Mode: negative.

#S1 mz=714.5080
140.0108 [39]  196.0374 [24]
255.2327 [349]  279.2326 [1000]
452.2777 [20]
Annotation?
Fragments are those of a phosphatidylethanolamine. Mass fits PE 16:0_18:2, C39H74NO8P, as [M-H]-. RT = 6.9 min Energy setting: 30.

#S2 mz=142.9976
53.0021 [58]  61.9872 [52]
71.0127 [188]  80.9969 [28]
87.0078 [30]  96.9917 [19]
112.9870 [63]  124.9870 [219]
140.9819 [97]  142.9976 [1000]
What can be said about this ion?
Composition C5H3O5-; not identified further. Estimated probability 1.00. RT = 6.9 min Energy setting: 30.
Peak assignments: 142.9976 = C5H3O5- precursor | 112.9870 = C4HO4- | 96.9917 = C4HO3- | 87.0078 = C3H3O3- | 80.9969 = C4HO2- | 71.0127 = C3H3O2- | 53.0021 = C3HO-

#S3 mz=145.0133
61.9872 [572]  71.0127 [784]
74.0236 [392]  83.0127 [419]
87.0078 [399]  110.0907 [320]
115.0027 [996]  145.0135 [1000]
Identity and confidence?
Composition C5H5O5-; not identified further. Estimated probability 0.91. RT = 6.9 min Energy setting: 30.
Peak assignments: 145.0135 = C5H5O5- precursor | 115.0027 = C4H3O4- | 87.0078 = C3H3O3- | 83.0127 = C4H3O2- | 71.0127 = C3H3O2-

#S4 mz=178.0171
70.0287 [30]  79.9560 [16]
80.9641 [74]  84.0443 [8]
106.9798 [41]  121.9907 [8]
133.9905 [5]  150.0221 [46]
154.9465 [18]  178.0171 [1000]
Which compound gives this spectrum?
Ion C5H8NO4S-, likely [M-H]- of C5H9NO4S; structure open. Estimated probability 0.98. RT = 6.9 min Energy setting: 30.
Peak assignments: 178.0171 = C5H8NO4S- precursor | 150.0221 = C4H8NO3S- | 133.9905 = C3H4NO3S- | 121.9907 = C2H4NO3S- | 106.9798 = C2H3O3S- | 84.0443 = C4H6NO- | 80.9641 = HO3S- | 70.0287 = C3H4NO-
Possible structures for C5H9NO4S [M-H]- (probability): 16% O=CC=CNCCS(=O)(=O)O (in silico) | 6% 2-(prop-2-enoylamino)ethanesulfonic acid, C=CC(=O)NCCS(=O)(=O)O | 4% C=CN(C=O)CCS(=O)(=O)O (in silico) | 74% other

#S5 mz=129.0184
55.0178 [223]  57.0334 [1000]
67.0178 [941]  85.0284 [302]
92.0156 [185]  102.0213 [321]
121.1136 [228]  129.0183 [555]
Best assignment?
Composition C5H5O4-; not identified further. Estimated probability 1.00. RT = 6.9 min Energy setting: 30.
Peak assignments: 129.0183 = C5H5O4- precursor | 85.0284 = C4H5O2- | 67.0178 = C4H3O- | 57.0334 = C3H5O- | 55.0178 = C3H3O-

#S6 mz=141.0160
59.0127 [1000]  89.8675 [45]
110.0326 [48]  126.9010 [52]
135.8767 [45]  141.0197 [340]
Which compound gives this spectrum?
Not annotated. RT = 6.9 min Energy setting: 30.

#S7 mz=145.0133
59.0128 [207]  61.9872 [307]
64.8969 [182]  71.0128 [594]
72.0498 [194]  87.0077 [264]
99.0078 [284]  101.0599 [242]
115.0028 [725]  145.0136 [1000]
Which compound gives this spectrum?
Composition C5H5O5-; not identified further. Estimated probability 0.92. RT = 6.9 min Energy setting: 30.
Peak assignments: 145.0136 = C5H5O5- precursor | 115.0028 = C4H3O4- | 99.0078 = C4H3O3- | 87.0077 = C3H3O3- | 71.0128 = C3H3O2- | 59.0128 = C2H3O2-

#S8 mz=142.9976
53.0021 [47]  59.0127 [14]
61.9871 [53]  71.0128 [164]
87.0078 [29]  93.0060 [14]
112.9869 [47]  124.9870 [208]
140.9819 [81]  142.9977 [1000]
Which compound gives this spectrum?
Composition C5H3O5-; not identified further. Estimated probability 1.00. RT = 6.9 min Energy setting: 30.
Peak assignments: 142.9977 = C5H3O5- precursor | 112.9869 = C4HO4- | 87.0078 = C3H3O3- | 71.0128 = C3H3O2- | 59.0127 = C2H3O2- | 53.0021 = C3HO-

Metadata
Species: Mus musculus
Acquired on: Thermo Q Exactive HF-X Orbitrap
Method: HILIC negative mode
Extract: acetonitrile/methanol/water 4/4/2
Treatment: fasting 18 h
Genotype: hepatic Pptc7 knockout
Material: Liver
Study: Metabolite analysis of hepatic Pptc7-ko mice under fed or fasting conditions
